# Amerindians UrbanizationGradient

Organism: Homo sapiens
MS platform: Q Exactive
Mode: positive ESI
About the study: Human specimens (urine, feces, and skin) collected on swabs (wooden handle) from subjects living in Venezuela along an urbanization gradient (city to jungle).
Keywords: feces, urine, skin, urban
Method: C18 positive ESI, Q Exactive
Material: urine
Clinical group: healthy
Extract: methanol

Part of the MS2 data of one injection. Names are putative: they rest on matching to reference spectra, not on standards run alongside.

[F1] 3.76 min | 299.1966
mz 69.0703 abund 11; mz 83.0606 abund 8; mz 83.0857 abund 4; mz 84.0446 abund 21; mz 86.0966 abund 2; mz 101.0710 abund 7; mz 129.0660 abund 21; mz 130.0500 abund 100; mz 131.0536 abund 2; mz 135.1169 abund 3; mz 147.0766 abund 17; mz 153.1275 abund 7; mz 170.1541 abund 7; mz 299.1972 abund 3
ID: The ion is C15H27N2O4+. Class: Carboxylic acids and derivatives.
Assigned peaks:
- 69.0703 = C5H9+
- 83.0606 = C4H7N2+
- 83.0857 = C6H11+
- 84.0446 = C4H6NO+
- 101.0710 = C4H9N2O+
- 129.0660 = C5H9N2O2+
- 130.0500 = C5H8NO3+
- 147.0766 = C5H11N2O3+
- 153.1275 = C10H17O+
- 170.1541 = C10H20NO+
- 299.1972 = C15H27N2O4+ precursor

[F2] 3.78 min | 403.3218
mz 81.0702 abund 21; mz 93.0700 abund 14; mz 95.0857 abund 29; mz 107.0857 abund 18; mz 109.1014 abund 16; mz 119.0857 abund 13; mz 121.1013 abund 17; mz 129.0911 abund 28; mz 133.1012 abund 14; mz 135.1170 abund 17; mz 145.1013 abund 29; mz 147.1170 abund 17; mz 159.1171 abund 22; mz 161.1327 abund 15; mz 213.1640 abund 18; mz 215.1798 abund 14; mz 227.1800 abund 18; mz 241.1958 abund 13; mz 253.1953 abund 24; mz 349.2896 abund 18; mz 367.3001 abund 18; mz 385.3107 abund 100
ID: The ion is C26H43O3+. Class: Steroids and steroid derivatives.
Assigned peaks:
- 81.0702 = C6H9+
- 93.0700 = C7H9+
- 95.0857 = C7H11+
- 107.0857 = C8H11+
- 109.1014 = C8H13+
- 119.0857 = C9H11+
- 121.1013 = C9H13+
- 129.0911 = C7H13O2+
- 133.1012 = C10H13+
- 135.1170 = C10H15+
- 145.1013 = C11H13+
- 147.1170 = C11H15+
- 159.1171 = C12H15+
- 161.1327 = C12H17+
- 213.1640 = C16H21+
- 215.1798 = C16H23+
- 227.1800 = C17H23+
- 241.1958 = C18H25+
- 349.2896 = C26H37+
- 367.3001 = C26H39O+
- 385.3107 = C26H41O2+

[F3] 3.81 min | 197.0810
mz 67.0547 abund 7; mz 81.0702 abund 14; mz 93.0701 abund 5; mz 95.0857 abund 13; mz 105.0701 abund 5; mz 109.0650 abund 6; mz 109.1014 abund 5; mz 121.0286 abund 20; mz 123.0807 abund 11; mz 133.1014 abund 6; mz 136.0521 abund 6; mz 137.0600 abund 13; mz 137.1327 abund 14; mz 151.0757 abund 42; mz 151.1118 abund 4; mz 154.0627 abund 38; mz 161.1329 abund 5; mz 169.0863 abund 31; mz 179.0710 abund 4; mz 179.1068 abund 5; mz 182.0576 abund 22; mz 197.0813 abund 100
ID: Ion C10H13O4+, likely [M+H]+ of C10H12O4; structure open.
Assigned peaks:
- 67.0547 = C5H7+
- 81.0702 = C6H9+
- 93.0701 = C7H9+
- 95.0857 = C7H11+
- 105.0701 = C8H9+
- 109.0650 = C7H9O+
- 109.1014 = C8H13+
- 121.0286 = C7H5O2+
- 123.0807 = C8H11O+
- 136.0521 = C8H8O2+•
- 137.0600 = C8H9O2+
- 151.0757 = C9H11O2+
- 154.0627 = C8H10O3+•
- 169.0863 = C9H13O3+
- 179.0710 = C10H11O3+
- 182.0576 = C9H10O4+•
- 197.0813 = C10H13O4+ precursor

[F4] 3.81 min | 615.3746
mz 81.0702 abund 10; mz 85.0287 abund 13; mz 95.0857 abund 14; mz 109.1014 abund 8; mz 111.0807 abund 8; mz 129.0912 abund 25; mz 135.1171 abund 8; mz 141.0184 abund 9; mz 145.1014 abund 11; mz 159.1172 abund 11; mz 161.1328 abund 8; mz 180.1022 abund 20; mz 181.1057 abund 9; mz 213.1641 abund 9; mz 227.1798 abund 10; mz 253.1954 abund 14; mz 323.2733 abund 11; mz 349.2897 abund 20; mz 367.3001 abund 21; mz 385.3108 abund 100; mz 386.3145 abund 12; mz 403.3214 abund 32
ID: Ion C32H55O11+, likely [M+H]+ of C32H54O11; structure open. Class: Steroids and steroid derivatives.
Assigned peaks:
- 81.0702 = C6H9+
- 85.0287 = C4H5O2+
- 95.0857 = C7H11+
- 109.1014 = C8H13+
- 111.0807 = C7H11O+
- 129.0912 = C7H13O2+
- 135.1171 = C10H15+
- 141.0184 = C6H5O4+
- 145.1014 = C11H13+
- 159.1172 = C12H15+
- 161.1328 = C12H17+
- 213.1641 = C16H21+
- 227.1798 = C17H23+
- 253.1954 = C19H25+
- 323.2733 = C24H35+
- 385.3108 = C26H41O2+
- 403.3214 = C26H43O3+

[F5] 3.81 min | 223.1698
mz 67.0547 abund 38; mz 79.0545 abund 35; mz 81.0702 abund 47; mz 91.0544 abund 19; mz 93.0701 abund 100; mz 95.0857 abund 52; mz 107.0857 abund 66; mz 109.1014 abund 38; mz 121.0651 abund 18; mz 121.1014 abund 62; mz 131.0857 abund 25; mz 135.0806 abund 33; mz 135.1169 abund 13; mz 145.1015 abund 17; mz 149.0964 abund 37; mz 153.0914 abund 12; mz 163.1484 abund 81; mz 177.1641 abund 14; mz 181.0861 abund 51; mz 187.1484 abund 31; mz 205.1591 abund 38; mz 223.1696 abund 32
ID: The ion is C14H23O2+.
Assigned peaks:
- 67.0547 = C5H7+
- 79.0545 = C6H7+
- 81.0702 = C6H9+
- 91.0544 = C7H7+
- 93.0701 = C7H9+
- 95.0857 = C7H11+
- 107.0857 = C8H11+
- 109.1014 = C8H13+
- 121.0651 = C8H9O+
- 121.1014 = C9H13+
- 135.0806 = C9H11O+
- 135.1169 = C10H15+
- 145.1015 = C11H13+
- 149.0964 = C10H13O+
- 153.0914 = C9H13O2+
- 163.1484 = C12H19+
- 177.1641 = C13H21+
- 187.1484 = C14H19+
- 205.1591 = C14H21O+
- 223.1696 = C14H23O2+ precursor

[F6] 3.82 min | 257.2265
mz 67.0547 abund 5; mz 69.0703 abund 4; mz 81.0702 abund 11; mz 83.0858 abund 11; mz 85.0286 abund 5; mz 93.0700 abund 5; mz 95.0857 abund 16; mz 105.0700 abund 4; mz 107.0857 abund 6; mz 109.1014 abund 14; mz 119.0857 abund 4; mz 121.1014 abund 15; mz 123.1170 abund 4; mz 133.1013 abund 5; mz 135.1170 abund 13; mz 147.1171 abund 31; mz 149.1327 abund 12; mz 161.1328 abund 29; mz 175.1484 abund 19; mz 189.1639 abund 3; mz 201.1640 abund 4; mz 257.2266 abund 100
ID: The ion is C19H29+. Class: Steroids and steroid derivatives.
Structure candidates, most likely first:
- Androstane-3,17-diol, CC12CCC3C(CCC4CC(O)CCC43C)C1CCC2O as [M+H-2H2O]+ 10%
- CC12CCCC1C1CC=C3CC(O)CCC3(C)C1CC2 as [M+H-H2O]+ 9%
- CC12CCCC=C1CCC1C2CCC2(C)C(O)CCC12 as [M+H-H2O]+ 9%
- other 72%
Assigned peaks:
- 67.0547 = C5H7+
- 69.0703 = C5H9+
- 81.0702 = C6H9+
- 83.0858 = C6H11+
- 93.0700 = C7H9+
- 95.0857 = C7H11+
- 105.0700 = C8H9+
- 107.0857 = C8H11+
- 109.1014 = C8H13+
- 119.0857 = C9H11+
- 121.1014 = C9H13+
- 123.1170 = C9H15+
- 133.1013 = C10H13+
- 135.1170 = C10H15+
- 147.1171 = C11H15+
- 149.1327 = C11H17+
- 161.1328 = C12H17+
- 175.1484 = C13H19+
- 189.1639 = C14H21+
- 201.1640 = C15H21+
- 257.2266 = C19H29+ precursor

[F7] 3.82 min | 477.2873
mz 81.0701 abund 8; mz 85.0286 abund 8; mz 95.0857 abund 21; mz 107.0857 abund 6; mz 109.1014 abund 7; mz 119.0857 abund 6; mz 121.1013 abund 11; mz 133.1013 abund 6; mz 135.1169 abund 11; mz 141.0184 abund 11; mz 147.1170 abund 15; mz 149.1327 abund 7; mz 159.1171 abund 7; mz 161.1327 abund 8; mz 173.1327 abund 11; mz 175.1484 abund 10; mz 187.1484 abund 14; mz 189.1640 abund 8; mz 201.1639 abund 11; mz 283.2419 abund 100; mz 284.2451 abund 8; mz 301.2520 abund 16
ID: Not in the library, but it fragments like a known compound (CC(C(=O)Oc1coc(CO)cc1=O)C1CCC2C3CCC4CC(O)CCC4(C)C3CC(O)C12C) offset by -12.0000 = -C. That gives C27H40O7 ([M+H]+). The link is tentative.
Assigned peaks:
- 81.0701 = C6H9+
- 95.0857 = C7H11+
- 107.0857 = C8H11+
- 109.1014 = C8H13+
- 119.0857 = C9H11+
- 121.1013 = C9H13+
- 133.1013 = C10H13+
- 135.1169 = C10H15+
- 147.1170 = C11H15+
- 149.1327 = C11H17+
- 159.1171 = C12H15+
- 161.1327 = C12H17+
- 173.1327 = C13H17+
- 175.1484 = C13H19+
- 187.1484 = C14H19+
- 189.1640 = C14H21+
- 201.1639 = C15H21+
- 283.2419 = C21H31+
- 301.2520 = C21H33O+

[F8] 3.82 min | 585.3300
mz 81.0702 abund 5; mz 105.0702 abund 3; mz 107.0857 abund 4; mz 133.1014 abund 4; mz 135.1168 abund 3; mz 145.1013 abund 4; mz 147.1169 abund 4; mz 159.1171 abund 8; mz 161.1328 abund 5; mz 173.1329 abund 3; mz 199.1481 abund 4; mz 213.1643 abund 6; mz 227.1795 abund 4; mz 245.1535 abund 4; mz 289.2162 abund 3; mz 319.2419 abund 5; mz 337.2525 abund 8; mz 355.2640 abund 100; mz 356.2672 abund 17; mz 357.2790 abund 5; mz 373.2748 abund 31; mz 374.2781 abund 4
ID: Ion C30H49O11+, likely [M+H]+ of C30H48O11; structure open. Class: Steroids and steroid derivatives.
Structure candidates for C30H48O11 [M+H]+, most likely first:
- hyocholate 6-O-(beta-glucuronate), CC(CCC(=O)O)C1CCC2C3C(O)C(OC4OC(C(=O)O)C(O)C(O)C4O)C4CC(O)CCC4(C)C3CCC12C 8%
- CC(CCC(=O)O)C1CCC2C3C(OC4OC(C(=O)O)C(O)C(O)C4O)C(O)C4CC(O)CCC4(C)C3CCC12C 6%
- other 86%
Assigned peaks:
- 81.0702 = C6H9+
- 145.1013 = C11H13+
- 147.1169 = C11H15+
- 159.1171 = C12H15+
- 161.1328 = C12H17+
- 213.1643 = C16H21+
- 319.2419 = C24H31+
- 355.2640 = C24H35O2+
- 357.2790 = C24H37O2+
- 373.2748 = C24H37O3+

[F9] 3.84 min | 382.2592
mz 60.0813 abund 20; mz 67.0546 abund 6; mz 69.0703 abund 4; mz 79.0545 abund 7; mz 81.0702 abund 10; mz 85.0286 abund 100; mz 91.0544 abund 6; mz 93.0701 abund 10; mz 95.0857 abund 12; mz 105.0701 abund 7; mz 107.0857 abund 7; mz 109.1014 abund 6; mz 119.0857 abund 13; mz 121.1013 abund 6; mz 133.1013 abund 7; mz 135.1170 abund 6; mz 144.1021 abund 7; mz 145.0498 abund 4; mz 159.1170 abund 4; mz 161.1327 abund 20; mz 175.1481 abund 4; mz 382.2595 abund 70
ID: Level 3: CAR 14:3;O | C21H35NO5 | [M+H]+.
Assigned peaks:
- 60.0813 = C3H10N+
- 67.0546 = C5H7+
- 79.0545 = C6H7+
- 81.0702 = C6H9+
- 85.0286 = C4H5O2+
- 91.0544 = C7H7+
- 93.0701 = C7H9+
- 95.0857 = C7H11+
- 105.0701 = C8H9+
- 107.0857 = C8H11+
- 109.1014 = C8H13+
- 119.0857 = C9H11+
- 121.1013 = C9H13+
- 133.1013 = C10H13+
- 135.1170 = C10H15+
- 144.1021 = C7H14NO2+
- 145.0498 = C6H9O4+
- 159.1170 = C12H15+
- 161.1327 = C12H17+
- 382.2595 = C21H36NO5+ precursor

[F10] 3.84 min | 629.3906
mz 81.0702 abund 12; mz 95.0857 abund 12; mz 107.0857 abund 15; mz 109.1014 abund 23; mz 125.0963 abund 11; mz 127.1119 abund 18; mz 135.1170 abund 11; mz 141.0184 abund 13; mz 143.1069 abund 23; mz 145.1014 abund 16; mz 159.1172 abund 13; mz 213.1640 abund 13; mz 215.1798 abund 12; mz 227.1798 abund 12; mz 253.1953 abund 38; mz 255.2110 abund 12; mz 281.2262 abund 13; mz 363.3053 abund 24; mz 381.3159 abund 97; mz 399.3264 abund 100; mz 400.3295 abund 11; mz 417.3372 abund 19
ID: Ion C33H57O11+, likely [M+H]+ of C33H56O11; structure open.
Assigned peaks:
- 81.0702 = C6H9+
- 95.0857 = C7H11+
- 107.0857 = C8H11+
- 109.1014 = C8H13+
- 125.0963 = C8H13O+
- 127.1119 = C8H15O+
- 135.1170 = C10H15+
- 141.0184 = C6H5O4+
- 143.1069 = C8H15O2+
- 145.1014 = C11H13+
- 159.1172 = C12H15+
- 213.1640 = C16H21+
- 215.1798 = C16H23+
- 227.1798 = C17H23+
- 253.1953 = C19H25+
- 255.2110 = C19H27+
- 281.2262 = C21H29+
- 399.3264 = C27H43O2+
- 417.3372 = C27H45O3+

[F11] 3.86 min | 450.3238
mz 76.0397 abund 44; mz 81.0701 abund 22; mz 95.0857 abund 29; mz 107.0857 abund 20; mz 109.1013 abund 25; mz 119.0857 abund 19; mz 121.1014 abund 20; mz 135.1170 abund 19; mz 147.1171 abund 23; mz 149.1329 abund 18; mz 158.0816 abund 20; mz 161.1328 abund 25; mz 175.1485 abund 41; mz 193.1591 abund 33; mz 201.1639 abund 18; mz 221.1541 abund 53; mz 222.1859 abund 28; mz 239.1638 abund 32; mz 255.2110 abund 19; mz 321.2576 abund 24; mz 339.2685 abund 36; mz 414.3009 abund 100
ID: Formula C26H43NO5, ion [M+H]+. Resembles Glycoursodeoxycholic acid (CC(CCC(=O)NCC(=O)O)C1CCC2C3C(O)CC4CC(O)CCC4(C)C3CCC12C) but not peak for peak; possibly an isomer. The spectrum does not separate it from glycodeoxycholic acid (CC(CCC(=O)NCC(=O)O)C1CCC2C3CCC4CC(O)CCC4(C)C3CC(O)C12C).
Assigned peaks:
- 76.0397 = C2H6NO2+
- 81.0701 = C6H9+
- 95.0857 = C7H11+
- 107.0857 = C8H11+
- 109.1013 = C8H13+
- 119.0857 = C9H11+
- 121.1014 = C9H13+
- 135.1170 = C10H15+
- 147.1171 = C11H15+
- 149.1329 = C11H17+
- 158.0816 = C7H12NO3+
- 161.1328 = C12H17+
- 175.1485 = C13H19+
- 201.1639 = C15H21+
- 321.2576 = C24H33+
- 339.2685 = C24H35O+
- 414.3009 = C26H40NO3+

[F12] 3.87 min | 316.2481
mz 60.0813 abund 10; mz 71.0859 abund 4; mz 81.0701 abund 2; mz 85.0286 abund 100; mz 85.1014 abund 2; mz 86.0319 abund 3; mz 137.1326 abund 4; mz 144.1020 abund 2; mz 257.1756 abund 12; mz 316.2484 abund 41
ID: [M+H]+ of CAR 10:0, C17H33NO4; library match, given at the level the spectrum supports. Compound class: acylcarnitine.
Assigned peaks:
- 60.0813 = C3H10N+
- 71.0859 = C5H11+
- 81.0701 = C6H9+
- 85.0286 = C4H5O2+
- 85.1014 = C6H13+
- 144.1020 = C7H14NO2+
- 257.1756 = C14H25O4+
- 316.2484 = C17H34NO4+ precursor

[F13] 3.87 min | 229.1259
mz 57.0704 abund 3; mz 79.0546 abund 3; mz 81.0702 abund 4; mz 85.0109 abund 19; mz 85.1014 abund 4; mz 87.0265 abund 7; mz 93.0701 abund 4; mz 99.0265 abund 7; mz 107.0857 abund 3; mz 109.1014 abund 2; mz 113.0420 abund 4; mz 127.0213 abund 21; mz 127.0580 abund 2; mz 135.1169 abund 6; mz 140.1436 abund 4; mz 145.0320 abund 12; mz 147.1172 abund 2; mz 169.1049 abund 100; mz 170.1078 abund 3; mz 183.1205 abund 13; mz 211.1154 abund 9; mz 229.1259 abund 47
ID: The ion is C12H21O2S+.
Assigned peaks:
- 85.0109 = C4H5S+
- 87.0265 = C4H7S+
- 93.0701 = C7H9+
- 99.0265 = C5H7S+
- 113.0420 = C6H9S+
- 127.0213 = C6H7OS+
- 135.1169 = C10H15+
- 145.0320 = C6H9O2S+
- 169.1049 = C10H17S+
- 183.1205 = C11H19S+
- 211.1154 = C12H19OS+
- 229.1259 = C12H21O2S+ precursor

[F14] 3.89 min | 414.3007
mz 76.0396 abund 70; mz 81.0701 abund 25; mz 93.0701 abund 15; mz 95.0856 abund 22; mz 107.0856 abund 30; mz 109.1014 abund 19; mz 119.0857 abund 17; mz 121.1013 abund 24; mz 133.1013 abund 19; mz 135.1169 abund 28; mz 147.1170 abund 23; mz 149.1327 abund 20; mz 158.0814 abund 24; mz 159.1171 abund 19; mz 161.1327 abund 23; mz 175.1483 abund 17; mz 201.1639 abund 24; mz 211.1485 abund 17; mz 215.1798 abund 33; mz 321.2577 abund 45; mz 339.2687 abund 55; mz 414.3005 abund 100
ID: The ion is C26H40NO3+. Class: Steroids and steroid derivatives. May be an in-source fragment.
Assigned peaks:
- 76.0396 = C2H6NO2+
- 81.0701 = C6H9+
- 93.0701 = C7H9+
- 95.0856 = C7H11+
- 107.0856 = C8H11+
- 109.1014 = C8H13+
- 119.0857 = C9H11+
- 121.1013 = C9H13+
- 133.1013 = C10H13+
- 135.1169 = C10H15+
- 147.1170 = C11H15+
- 149.1327 = C11H17+
- 158.0814 = C7H12NO3+
- 159.1171 = C12H15+
- 161.1327 = C12H17+
- 175.1483 = C13H19+
- 201.1639 = C15H21+
- 211.1485 = C16H19+
- 215.1798 = C16H23+
- 321.2577 = C24H33+
- 339.2687 = C24H35O+
- 414.3005 = C26H40NO3+ precursor

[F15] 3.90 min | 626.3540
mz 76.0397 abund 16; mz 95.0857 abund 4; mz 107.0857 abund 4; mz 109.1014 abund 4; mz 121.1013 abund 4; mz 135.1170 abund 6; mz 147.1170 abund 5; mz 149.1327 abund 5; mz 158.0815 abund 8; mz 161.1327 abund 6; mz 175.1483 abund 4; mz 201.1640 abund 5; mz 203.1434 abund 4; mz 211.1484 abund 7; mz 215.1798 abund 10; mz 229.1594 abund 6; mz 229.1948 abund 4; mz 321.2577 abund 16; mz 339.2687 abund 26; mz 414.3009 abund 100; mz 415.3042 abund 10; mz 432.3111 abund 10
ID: Ion C32H52NO11+, likely [M+H]+ of C32H51NO11; structure open. Class: Steroids and steroid derivatives.
Structure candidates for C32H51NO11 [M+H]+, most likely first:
- Glycochenodeoxycholic acid 3-glucuronide, CC(CCC(=O)NCC(=O)O)C1CCC2C3C(O)CC4CC(OC5OC(C(=O)O)C(O)C(O)C5O)CCC4(C)C3CCC12C 17%
- CC(CCC(=O)NCC(=O)O)C1CCC2C3CCC4CC(OC5OC(C(=O)O)C(O)C(O)C5O)CCC4(C)C3CC(O)C12C (in silico) 12%
- other 71%
Assigned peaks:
- 76.0397 = C2H6NO2+
- 107.0857 = C8H11+
- 109.1014 = C8H13+
- 121.1013 = C9H13+
- 135.1170 = C10H15+
- 147.1170 = C11H15+
- 149.1327 = C11H17+
- 158.0815 = C7H12NO3+
- 161.1327 = C12H17+
- 201.1640 = C15H21+
- 211.1484 = C16H19+
- 215.1798 = C16H23+
- 229.1594 = C16H21O+
- 321.2577 = C24H33+
- 339.2687 = C24H35O+
- 414.3009 = C26H40NO3+
- 432.3111 = C26H42NO4+

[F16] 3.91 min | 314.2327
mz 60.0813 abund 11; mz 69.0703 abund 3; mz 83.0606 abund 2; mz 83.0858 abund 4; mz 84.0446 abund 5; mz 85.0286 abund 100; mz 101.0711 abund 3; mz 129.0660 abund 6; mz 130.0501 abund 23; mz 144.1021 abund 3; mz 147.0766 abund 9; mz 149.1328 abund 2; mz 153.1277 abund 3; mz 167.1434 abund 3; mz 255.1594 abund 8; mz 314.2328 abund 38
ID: CAR 10:1, C17H31NO4, [M+H]+; acylcarnitine by its class-specific fragments.
Assigned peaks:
- 60.0813 = C3H10N+
- 83.0858 = C6H11+
- 84.0446 = C4H6NO+
- 85.0286 = C4H5O2+
- 130.0501 = C5H8NO3+
- 255.1594 = C14H23O4+
- 314.2328 = C17H32NO4+ precursor

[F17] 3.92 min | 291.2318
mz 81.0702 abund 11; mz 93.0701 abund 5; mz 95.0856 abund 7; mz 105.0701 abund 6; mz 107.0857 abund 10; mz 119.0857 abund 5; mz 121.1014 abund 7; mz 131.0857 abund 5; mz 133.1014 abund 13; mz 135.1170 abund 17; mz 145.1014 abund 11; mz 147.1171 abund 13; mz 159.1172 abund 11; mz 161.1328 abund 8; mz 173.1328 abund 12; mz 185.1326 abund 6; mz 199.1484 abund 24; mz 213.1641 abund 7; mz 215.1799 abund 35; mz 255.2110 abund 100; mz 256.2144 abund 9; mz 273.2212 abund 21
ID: The ion is C19H31O2+. Class: Steroids and steroid derivatives.
Assigned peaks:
- 81.0702 = C6H9+
- 93.0701 = C7H9+
- 95.0856 = C7H11+
- 105.0701 = C8H9+
- 107.0857 = C8H11+
- 119.0857 = C9H11+
- 121.1014 = C9H13+
- 131.0857 = C10H11+
- 133.1014 = C10H13+
- 135.1170 = C10H15+
- 145.1014 = C11H13+
- 147.1171 = C11H15+
- 159.1172 = C12H15+
- 161.1328 = C12H17+
- 173.1328 = C13H17+
- 213.1641 = C16H21+
- 215.1799 = C16H23+
- 255.2110 = C19H27+
- 273.2212 = C19H29O+

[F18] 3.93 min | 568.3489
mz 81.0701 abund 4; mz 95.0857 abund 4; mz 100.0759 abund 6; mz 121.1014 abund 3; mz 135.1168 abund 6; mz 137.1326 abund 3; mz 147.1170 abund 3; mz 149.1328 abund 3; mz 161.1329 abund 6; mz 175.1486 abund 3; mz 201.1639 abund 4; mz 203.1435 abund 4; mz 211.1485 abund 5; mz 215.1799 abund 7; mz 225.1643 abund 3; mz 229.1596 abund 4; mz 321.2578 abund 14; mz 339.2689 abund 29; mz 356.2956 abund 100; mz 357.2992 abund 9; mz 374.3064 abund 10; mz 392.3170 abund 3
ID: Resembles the [M+H]+ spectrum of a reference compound (CC(CCC(=O)O)C1CCC2C3CCC4CC(OC5OC(C(=O)O)C(O)C(O)C5O)CCC4(C)C3CC(O)C12C, m/z 569.3320); the precursor differs by +HN -O. Formula C30H49NO9, [M+H]+. The formula is firmer than the structure.
Assigned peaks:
- 95.0857 = C7H11+
- 121.1014 = C9H13+
- 135.1168 = C10H15+
- 147.1170 = C11H15+
- 149.1328 = C11H17+
- 161.1329 = C12H17+
- 175.1486 = C13H19+
- 201.1639 = C15H21+
- 211.1485 = C16H19+
- 215.1799 = C16H23+
- 229.1596 = C16H21O+
- 339.2689 = C24H35O+
- 356.2956 = C24H38NO+

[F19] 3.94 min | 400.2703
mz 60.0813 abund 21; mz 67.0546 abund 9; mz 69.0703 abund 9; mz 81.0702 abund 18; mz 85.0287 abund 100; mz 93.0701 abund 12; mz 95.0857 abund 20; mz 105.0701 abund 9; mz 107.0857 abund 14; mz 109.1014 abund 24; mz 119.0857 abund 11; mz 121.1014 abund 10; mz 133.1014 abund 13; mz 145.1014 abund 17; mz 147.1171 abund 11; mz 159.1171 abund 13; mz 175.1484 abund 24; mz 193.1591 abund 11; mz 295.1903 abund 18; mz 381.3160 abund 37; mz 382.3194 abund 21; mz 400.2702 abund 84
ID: Fragments are those of a acylcarnitine. Mass fits CAR 14:2;O2, C21H37NO6, as [M+H]+.
Assigned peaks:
- 60.0813 = C3H10N+
- 67.0546 = C5H7+
- 69.0703 = C5H9+
- 81.0702 = C6H9+
- 85.0287 = C4H5O2+
- 93.0701 = C7H9+
- 95.0857 = C7H11+
- 105.0701 = C8H9+
- 107.0857 = C8H11+
- 109.1014 = C8H13+
- 119.0857 = C9H11+
- 121.1014 = C9H13+
- 133.1014 = C10H13+
- 145.1014 = C11H13+
- 147.1171 = C11H15+
- 159.1171 = C12H15+
- 175.1484 = C13H19+
- 193.1591 = C13H21O+
- 295.1903 = C17H27O4+
- 400.2702 = C21H38NO6+ precursor

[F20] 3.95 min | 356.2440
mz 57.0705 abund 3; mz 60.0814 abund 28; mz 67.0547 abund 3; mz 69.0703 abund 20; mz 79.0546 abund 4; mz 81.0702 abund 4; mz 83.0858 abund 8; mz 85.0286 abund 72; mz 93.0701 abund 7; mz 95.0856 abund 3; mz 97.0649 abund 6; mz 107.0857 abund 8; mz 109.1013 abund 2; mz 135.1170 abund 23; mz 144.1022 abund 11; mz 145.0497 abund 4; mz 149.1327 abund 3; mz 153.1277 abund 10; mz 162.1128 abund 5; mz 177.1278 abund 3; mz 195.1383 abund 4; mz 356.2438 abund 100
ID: CAR 12:2;O, C19H33NO5, [M+H]+; acylcarnitine by its class-specific fragments.
Assigned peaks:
- 60.0814 = C3H10N+
- 69.0703 = C5H9+
- 79.0546 = C6H7+
- 81.0702 = C6H9+
- 83.0858 = C6H11+
- 85.0286 = C4H5O2+
- 93.0701 = C7H9+
- 95.0856 = C7H11+
- 97.0649 = C6H9O+
- 107.0857 = C8H11+
- 135.1170 = C10H15+
- 144.1022 = C7H14NO2+
- 145.0497 = C6H9O4+
- 153.1277 = C10H17O+
- 162.1128 = C7H16NO3+
- 195.1383 = C12H19O2+
- 356.2438 = C19H34NO5+ precursor

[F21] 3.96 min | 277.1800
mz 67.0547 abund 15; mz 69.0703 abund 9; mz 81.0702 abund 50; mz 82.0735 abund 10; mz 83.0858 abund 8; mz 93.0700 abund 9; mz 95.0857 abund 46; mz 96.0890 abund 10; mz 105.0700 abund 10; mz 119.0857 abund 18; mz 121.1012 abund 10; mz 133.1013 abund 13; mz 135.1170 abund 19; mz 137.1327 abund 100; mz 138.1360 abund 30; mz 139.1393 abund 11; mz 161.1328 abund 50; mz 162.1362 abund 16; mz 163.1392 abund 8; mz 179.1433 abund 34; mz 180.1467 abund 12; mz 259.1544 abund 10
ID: The ion is C17H25O3+.
Structure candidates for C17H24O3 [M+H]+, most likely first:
- Menthyl salicylate, CC1CCC(C(C)C)C(OC(=O)c2ccccc2O)C1 28%
- other 72%
Assigned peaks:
- 67.0547 = C5H7+
- 69.0703 = C5H9+
- 81.0702 = C6H9+
- 83.0858 = C6H11+
- 93.0700 = C7H9+
- 95.0857 = C7H11+
- 105.0700 = C8H9+
- 119.0857 = C9H11+
- 121.1012 = C9H13+
- 133.1013 = C10H13+
- 135.1170 = C10H15+
- 137.1327 = C10H17+
- 161.1328 = C12H17+
- 179.1433 = C12H19O+

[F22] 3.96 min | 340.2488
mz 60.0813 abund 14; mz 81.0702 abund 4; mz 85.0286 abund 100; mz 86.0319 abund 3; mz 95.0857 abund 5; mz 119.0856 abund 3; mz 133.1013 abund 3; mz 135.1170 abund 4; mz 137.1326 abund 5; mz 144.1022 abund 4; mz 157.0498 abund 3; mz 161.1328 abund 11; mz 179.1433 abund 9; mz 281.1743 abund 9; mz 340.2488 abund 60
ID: Lipid: CAR 12:2 (C19H33NO4, [M+H]+).
Assigned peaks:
- 60.0813 = C3H10N+
- 81.0702 = C6H9+
- 85.0286 = C4H5O2+
- 95.0857 = C7H11+
- 137.1326 = C10H17+
- 161.1328 = C12H17+
- 179.1433 = C12H19O+
- 281.1743 = C16H25O4+
- 340.2488 = C19H34NO4+ precursor

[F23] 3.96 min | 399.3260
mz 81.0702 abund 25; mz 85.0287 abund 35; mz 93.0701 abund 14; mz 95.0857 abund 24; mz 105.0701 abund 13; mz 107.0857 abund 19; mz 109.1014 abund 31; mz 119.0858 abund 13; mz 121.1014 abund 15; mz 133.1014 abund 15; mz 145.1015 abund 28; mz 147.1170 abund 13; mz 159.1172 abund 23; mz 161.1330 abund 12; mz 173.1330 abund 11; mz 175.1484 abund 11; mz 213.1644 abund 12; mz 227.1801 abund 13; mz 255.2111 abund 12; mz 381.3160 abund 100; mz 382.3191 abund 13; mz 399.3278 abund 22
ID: The ion is C27H43O2+. Class: Steroids and steroid derivatives.
Assigned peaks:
- 81.0702 = C6H9+
- 85.0287 = C4H5O2+
- 93.0701 = C7H9+
- 95.0857 = C7H11+
- 105.0701 = C8H9+
- 107.0857 = C8H11+
- 109.1014 = C8H13+
- 119.0858 = C9H11+
- 121.1014 = C9H13+
- 133.1014 = C10H13+
- 145.1015 = C11H13+
- 147.1170 = C11H15+
- 159.1172 = C12H15+
- 161.1330 = C12H17+
- 173.1330 = C13H17+
- 175.1484 = C13H19+
- 213.1644 = C16H21+
- 227.1801 = C17H23+
- 255.2111 = C19H27+
- 381.3160 = C27H41O+
- 399.3278 = C27H43O2+ precursor

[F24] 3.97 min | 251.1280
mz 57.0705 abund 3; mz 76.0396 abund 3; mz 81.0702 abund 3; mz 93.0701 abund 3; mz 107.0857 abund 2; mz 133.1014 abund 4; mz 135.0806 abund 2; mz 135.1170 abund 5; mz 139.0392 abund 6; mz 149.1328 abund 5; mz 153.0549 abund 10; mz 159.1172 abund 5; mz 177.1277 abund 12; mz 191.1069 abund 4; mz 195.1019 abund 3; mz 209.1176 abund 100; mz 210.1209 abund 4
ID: The ion is C14H19O4+.
Structure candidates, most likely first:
- CCCCCc1oc(CCC(=O)O)c(C(=O)O)c1C as [M+H-H2O]+ 12%
- (7-methoxy-2,2-dimethyl-3,4-dihydrochromen-6-yl) acetate, COc1cc2c(cc1OC(C)=O)CCC(C)(C)O2 as [M+H]+ 10%
- other 78%
Assigned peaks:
- 135.1170 = C10H15+
- 139.0392 = C7H7O3+
- 149.1328 = C11H17+
- 153.0549 = C8H9O3+
- 159.1172 = C12H15+
- 177.1277 = C12H17O+
- 209.1176 = C12H17O3+

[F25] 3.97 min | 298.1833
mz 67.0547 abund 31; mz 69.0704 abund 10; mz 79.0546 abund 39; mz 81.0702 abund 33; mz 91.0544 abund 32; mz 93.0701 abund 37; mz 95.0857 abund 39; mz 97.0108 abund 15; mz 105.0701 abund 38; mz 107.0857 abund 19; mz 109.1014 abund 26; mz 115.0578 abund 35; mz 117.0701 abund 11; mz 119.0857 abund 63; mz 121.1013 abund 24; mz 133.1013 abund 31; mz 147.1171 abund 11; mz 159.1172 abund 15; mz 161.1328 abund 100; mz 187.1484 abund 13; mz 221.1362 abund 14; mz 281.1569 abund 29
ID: Tentative composition C16H28NO2S+. Another ion of the same compound would help confirm this.
Assigned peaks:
- 67.0547 = C5H7+
- 69.0704 = C5H9+
- 79.0546 = C6H7+
- 81.0702 = C6H9+
- 91.0544 = C7H7+
- 93.0701 = C7H9+
- 95.0857 = C7H11+
- 97.0108 = C5H5S+
- 105.0701 = C8H9+
- 107.0857 = C8H11+
- 109.1014 = C8H13+
- 115.0578 = C6H11S+
- 117.0701 = C9H9+
- 119.0857 = C9H11+
- 121.1013 = C9H13+
- 133.1013 = C10H13+
- 147.1171 = C11H15+
- 159.1172 = C12H15+
- 161.1328 = C12H17+
- 187.1484 = C14H19+
- 281.1569 = C16H25O2S+
